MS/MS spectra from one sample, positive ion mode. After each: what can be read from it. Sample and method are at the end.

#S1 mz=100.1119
55.0543 21 C4H7+ loss of C2H7N
77.9532 7
83.0854 10 C6H11+ loss of NH3
100.1119 100 C6H14N+ (precursor)
Result: The ion is C6H14N+. (p = 1.00). Elutes at 720 s. Energy setting: 50.

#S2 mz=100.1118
55.0543 17 C4H7+ loss of C2H7N
83.0856 10 C6H11+ loss of NH3
92.1177 7
100.1120 100 C6H14N+ (precursor)
Result: The ion is C6H14N+. (p = 1.00). Elutes at 725 s. Energy setting: 50.

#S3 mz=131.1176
42.9978 8
56.9836 8
88.0758 23 C4H10NO+ loss of C2H5N
131.1176 100 C6H15N2O+ (precursor)
Result: The ion is C6H15N2O+. Possibly formed in the source. (p = 0.96). Elutes at 724 s. Energy setting: 50.

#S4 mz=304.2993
52.9270 2
58.0650 37 C3H8N+
91.0541 100 C7H7+
212.2365 19 C14H30N+ loss of C7H8
304.2997 53 C21H38N+ (precursor)
Result: Benzododecinium, CCCCCCCCCCCC[N+](C)(C)Cc1ccccc1 or a close isomer (C21H38N, [M]+). (p = 0.97). Elutes at 723 s. Energy setting: 50.
Chance of each structure for C21H38N [M]+: Benzododecinium, CCCCCCCCCCCC[N+](C)(C)Cc1ccccc1, p=97%; none of these, p=3%

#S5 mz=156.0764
82.0524 3
83.0602 10 C4H7N2+ (*Cc1cnc[nH]1)
93.0446 7 C5H5N2+ loss of CH5NO2
95.0602 8 C5H7N2+ loss of CH3NO2
110.0711 100 C5H8N3+ histidine immonium
156.0766 18 C6H10N3O2+ (precursor)
Result: Putatively histidine (C6H9N3O2, [M+H]+): NC(Cc1cnc[nH]1)C(=O)O. Elutes at 724 s. Energy setting: 50.

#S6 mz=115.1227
44.0495 5 C2H6N+ loss of C4H9N
55.0542 17 C4H7+ loss of C2H8N2
70.0653 10 C4H8N+ loss of C2H7N
72.0807 100 C4H10N+ loss of C2H5N
87.0739 12
87.0918 4
98.0617 7
98.0964 8 C6H12N+ loss of NH3
115.1230 11 C6H15N2+ (precursor)
Result: Ion C6H15N2+, likely [M+H]+ of C6H14N2; structure open. (p = 0.74). Elutes at 723 s. Energy setting: 50.
Chance of each structure for C6H14N2 [M+H]+: 2,4,5-trimethylimidazolidine, CC1NC(C)C(C)N1, p=5%; 2-methyl-1,3-diazepane, CC1NCCCCN1, p=4%; N'-ethenylbutane-1,4-diamine, C=CNCCCCN, p=4%; 2-(aziridin-1-yl)-2-methylpropan-1-amine, CC(C)(CN)N1CC1, p=3%; none of these, p=84%

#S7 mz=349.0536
97.0283 12 C5H5O2+
110.0353 2 C4H4N3O+
137.0457 100 C5H5N4O+ (*n1cnc2c(O)ncnc21)
Result: Neutral formula C10H13N4O8P ([M+H]+); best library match Inosine-5'-monophosphate, SMILES O=P(O)(O)OCC1OC(n2cnc3c(O)ncnc32)C(O)C1O. Elutes at 724 s. Energy setting: 50.

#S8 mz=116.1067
70.0650 100 C4H8N+ loss of C2H6O
72.0809 36 C4H10N+ loss of C2H4O
73.0842 18
116.1065 14 C6H14NO+ (precursor)
Result: The ion is C6H14NO+. (p = 1.00). Elutes at 725 s. Energy setting: 50.

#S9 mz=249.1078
56.0495 51 C3H6N+
74.0599 48 C3H8NO+
84.0443 100 C4H6NO+
102.0551 51 C4H8NO2+
Result: Ion C9H17N2O6+, likely [M+H]+ of C9H16N2O6; structure open. (p = 0.99). Elutes at 721 s. Energy setting: 50.
Chance of each structure for C9H16N2O6 [M+H]+: gamma-glutamylthreonine, CC(O)C(NC(=O)CCC(N)C(=O)O)C(=O)O, p=10%; Glu-Thr, CC(O)C(NC(=O)C(N)CCC(=O)O)C(=O)O, p=8%; none of these, p=82%

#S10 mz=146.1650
47.0031 3
58.0652 9 C3H8N+ loss of C4H12N2
67.8968 3
68.0230 3
72.0807 100 C4H10N+ (*CCCCN)
75.0917 4 C3H11N2+ loss of C4H9N
84.0810 7
112.1120 21
129.1391 8 C7H17N2+ loss of NH3
146.1655 11 C7H20N3+ (precursor)
Result: Putatively spermidine (C7H19N3, [M+H]+): NCCCCNCCCN. (Organonitrogen compounds). Elutes at 721 s. Energy setting: 50.

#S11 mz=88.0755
41.0385 10 C3H5+ loss of CH5NO
43.0179 20 C2H3O+ loss of C2H7N
47.0049 8
70.0651 44 C4H8N+ loss of H2O
76.0739 10
88.0756 100 C4H10NO+ (precursor)
Result: The ion is C4H10NO+. (p = 1.00). Elutes at 725 s. Energy setting: 50.

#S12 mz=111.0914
70.0651 19 C4H8N+ loss of C2H3N
83.0604 1 C4H7N2+ loss of C2H4
111.0916 100 C6H11N2+ (precursor)
Result: The ion is C6H11N2+. (p = 1.00). Elutes at 722 s. Energy setting: 50.

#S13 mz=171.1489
46.0651 100 C2H8N+
55.0542 29 C4H7+
72.0444 90 C3H6NO+ loss of C6H13N
83.0858 40 C6H11+ loss of C3H8N2O
89.0709 72 C3H9N2O+ loss of C6H10
171.1492 39 C9H19N2O+ (precursor)
Result: The ion is C9H19N2O+. Likely class: Organic carbonic acids and derivatives. (p = 1.00). Elutes at 721 s. Energy setting: 50.

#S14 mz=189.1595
60.0808 26 C3H10N+
84.0807 100 C5H10N+
130.0857 34 C6H12NO2+ loss of C3H9N
189.1597 19 C9H21N2O2+ (precursor)
Result: The ion is C9H21N2O2+. Likely class: Carboxylic acids and derivatives. (p = 1.00). Elutes at 721 s. Energy setting: 50.

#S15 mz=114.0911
43.0178 9 C2H3O+ loss of C4H9N
44.0494 100 C2H6N+ loss of C4H6O
58.0651 8 C3H8N+ loss of C3H4O
72.0810 20 C4H10N+ loss of C2H2O
86.0604 8 C4H8NO+ loss of C2H4
86.0712 8
114.0914 33 C6H12NO+ (precursor)
Result: The ion is C6H12NO+. Possibly formed in the source. (p = 0.97). Elutes at 724 s. Energy setting: 50.

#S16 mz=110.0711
56.0494 5 C3H6N+ loss of C2H2N2
73.0060 4
81.0453 4 C4H5N2+ loss of CH3N
83.0602 44 C4H7N2+ loss of HCN
93.0446 23 C5H5N2+ loss of NH3
110.0711 100 C5H8N3+ (precursor)
Result: The ion is C5H8N3+. Possibly formed in the source. (p = 1.00). Elutes at 722 s. Energy setting: 50.

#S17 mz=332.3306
58.0650 35 C3H8N+
91.0541 100 C7H7+
240.2680 23 C16H34N+ loss of C7H8
332.3310 60 C23H42N+ (precursor)
Result: The ion is C23H42N+. Likely class: Benzene and substituted derivatives. (p = 1.00). Elutes at 722 s. Energy setting: 50.

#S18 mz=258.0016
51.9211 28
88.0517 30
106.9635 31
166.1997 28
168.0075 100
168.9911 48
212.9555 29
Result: Unassigned. Elutes at 723 s. Energy setting: 50.

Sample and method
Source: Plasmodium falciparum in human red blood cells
Instrument: Thermo Orbitrap Exploris 240
Material: red blood cells
Health: infected
Dose: 41 µM
Time: 12 h
Strain: PfD7-GFP
Sample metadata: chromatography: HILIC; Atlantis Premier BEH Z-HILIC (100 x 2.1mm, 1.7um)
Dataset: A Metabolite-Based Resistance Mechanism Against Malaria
